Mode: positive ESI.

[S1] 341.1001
	80.948|4
	168.102|2
	267.171|3
	273.107|3
	299.089|20 = C15H16NaO5+ (loss of C2H2O)
	300.122|3
	341.100|100 = C17H18NaO6+ (precursor)
Which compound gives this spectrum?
C17H18NaO6+; most likely C17H18O6 as [M+Na]+. No structure assigned. Estimated probability 0.91. tR 3.4 min.

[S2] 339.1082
	133.028|8 = C8H5O2+
	137.023|49 = C7H5O3+
	149.060|49 = C9H9O2+
	165.055|9 = C9H9O3+
	191.071|6 = C11H11O3+
	193.050|17 = C10H9O4+
	201.055|6 = C12H9O3+
	211.061|20 = C10H11O5+
	215.071|26 = C13H11O3+
	219.065|23 = C12H11O4+
	221.045|21 = C11H9O5+
	229.051|9
	233.081|11 = C13H13O4+
	243.066|34 = C14H11O4+ (loss of C2H8O4)
	247.060|52 = C13H11O5+ (loss of C3H8O3)
	261.076|100 = C14H13O5+ (loss of C2H6O3)
	271.060|11 = C15H11O5+ (loss of CH8O3)
	275.092|26 = C15H15O5+ (loss of CH2O2 + H2O)
	279.087|11 = C14H15O6+ (loss of C2H4O2)
	289.071|15 = C15H13O6+ (loss of CH6O2)
	303.087|37 = C16H15O6+ (loss of 2 H2O)
	321.097|35 = C16H17O7+ (loss of H2O)
What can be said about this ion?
The ion is C16H19O8+. Likely class: Benzopyrans. Estimated probability 1.00. tR 3.3 min.

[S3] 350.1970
	82.909|4
	85.065|30 = C5H9O+
	121.077|4
	160.113|6 = C11H14N+
	174.128|13 = C12H16N+
	186.128|5 = C13H16N+
	188.107|7 = C12H14NO+
	191.118|5
	202.123|66 = C13H16NO+
	204.138|7 = C13H18NO+
	220.133|72 = C13H18NO2+
	230.118|28 = C14H16NO2+
	248.128|100 = C14H18NO3+
	255.296|5
	266.138|6 = C14H20NO4+ (loss of C5H8O)
	276.161|5
	332.187|30 = C19H26NO4+ (loss of H2O)
	350.197|71 = C19H28NO5+ (precursor)
What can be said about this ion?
Best ion formula, uncertain: C19H28NO5+. Estimated probability 0.81. tR 3.4 min.

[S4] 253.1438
	81.070|9 = C6H9+
	105.070|9 = C8H9+
	107.086|7 = C8H11+
	109.065|46 = C7H9O+
	119.049|9 = C8H7O+
	119.086|10 = C9H11+
	123.081|9 = C8H11O+
	133.101|13 = C10H13+
	137.060|55 = C8H9O2+
	137.096|10 = C9H13O+
	147.081|7 = C10H11O+
	147.117|28 = C11H15+
	151.112|43 = C10H15O+
	161.096|10 = C11H13O+ (loss of C3H8O3)
	175.112|34 = C12H15O+ (loss of C2H6O3)
	179.107|10 = C11H15O2+ (loss of C3H6O2)
	193.123|100 = C12H17O2+ (loss of C2H4O2)
	203.107|28 = C13H15O2+ (loss of CH6O2)
	211.133|16 = C12H19O3+ (loss of C2H2O)
	221.118|72 = C13H17O3+ (loss of CH4O)
	235.132|13
	253.141|27 = C14H21O4+ (precursor)
What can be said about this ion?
The ion is C14H21O4+. Estimated probability 1.00. tR 3.4 min.

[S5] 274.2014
	85.065|5 = C5H9O+
	88.076|4
	91.054|4 = C7H7+
	109.065|8 = C7H9O+
	111.044|4
	123.117|5 = C9H15+
	131.049|5 = C9H7O+
	139.076|3
	155.857|3
	165.128|18 = C11H17O+
	170.097|32
	182.096|7
	183.138|32 = C11H19O2+ (loss of C3H9NO2)
	193.123|18 = C12H17O2+ (loss of C2H11NO2)
	210.092|4
	211.133|100 = C12H19O3+ (loss of C2H9NO)
	216.103|55
	228.102|26
	230.121|6
	232.929|6
	233.115|10
	256.099|11
What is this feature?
C14H28NO4+; most likely C14H24O4 as [M+NH4]+. No structure assigned. Estimated probability 0.98. tR 3.3 min.

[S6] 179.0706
	79.055|2 = C6H7+
	91.054|2 = C7H7+ (loss of C3H4O3)
	93.070|2 = C7H9+ (loss of C3H2O3)
	95.086|2 = C7H11+ (loss of C3O3)
	97.863|1
	105.070|7 = C8H9+ (loss of C2H2O3)
	120.053|2
	123.081|4 = C8H11O+ (loss of C2O2)
	128.951|3
	133.065|9 = C9H9O+ (loss of CH2O2)
	133.102|2
	146.962|3
	151.039|31 = C8H7O3+ (loss of C2H4)
	155.975|3
	161.060|4 = C10H9O2+ (loss of H2O)
	179.071|100 = C10H11O3+ (precursor)
Which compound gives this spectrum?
The ion is C10H11O3+. Estimated probability 1.00. tR 3.3 min.

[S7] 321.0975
	133.028|10 = C8H5O2+
	137.023|57 = C7H5O3+
	149.060|63 = C9H9O2+
	165.055|11 = C9H9O3+
	177.055|9 = C10H9O3+
	193.050|16 = C10H9O4+
	201.054|8 = C12H9O3+
	211.061|18 = C10H11O5+
	215.071|34 = C13H11O3+
	217.086|8 = C13H13O3+
	219.066|21 = C12H11O4+
	221.045|31 = C11H9O5+
	229.050|17 = C13H9O4+ (loss of C3H8O3)
	233.081|10 = C13H13O4+ (loss of C3H4O3)
	243.065|40 = C14H11O4+ (loss of C2H6O3)
	247.060|81 = C13H11O5+ (loss of C3H6O2)
	261.076|100 = C14H13O5+ (loss of C2H4O2)
	271.060|17 = C15H11O5+ (loss of CH6O2)
	275.092|31 = C15H15O5+ (loss of CH2O2)
	289.071|22 = C15H13O6+ (loss of CH4O)
	303.087|41 = C16H15O6+ (loss of H2O)
	321.098|27 = C16H17O7+ (precursor)
Annotation?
The ion is C16H17O7+. Likely class: Benzopyrans. Estimated probability 1.00. tR 3.3 min.

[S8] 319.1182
	99.044|10 = C5H7O2+
	151.075|4 = C9H11O2+
	175.039|5 = C10H7O3+
	179.070|5 = C10H11O3+
	189.091|3
	193.050|7 = C10H9O4+
	203.070|2
	205.050|4 = C11H9O4+
	217.086|4 = C13H13O3+
	221.081|27 = C12H13O4+ (loss of C5H6O2)
	231.066|6 = C13H11O4+ (loss of C4H8O2)
	231.102|10 = C14H15O3+ (loss of C3H4O3)
	235.061|3
	235.097|10 = C13H15O4+ (loss of C4H4O2)
	247.060|2
	249.112|2
	259.097|64 = C15H15O4+ (loss of C2H4O2)
	263.055|2
	265.071|7 = C13H13O6+ (loss of C4H6)
	277.107|88 = C15H17O5+ (loss of C2H2O)
	301.107|30 = C17H17O5+ (loss of H2O)
	319.118|100 = C17H19O6+ (precursor)
What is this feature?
C17H19O6+; most likely C17H18O6 as [M+H]+. No structure assigned. Estimated probability 0.94. tR 3.4 min.

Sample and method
Sample origin: Bacillus subtilis
MS platform: Q Exactive
Title: Bacillus-Fungus interaction IV
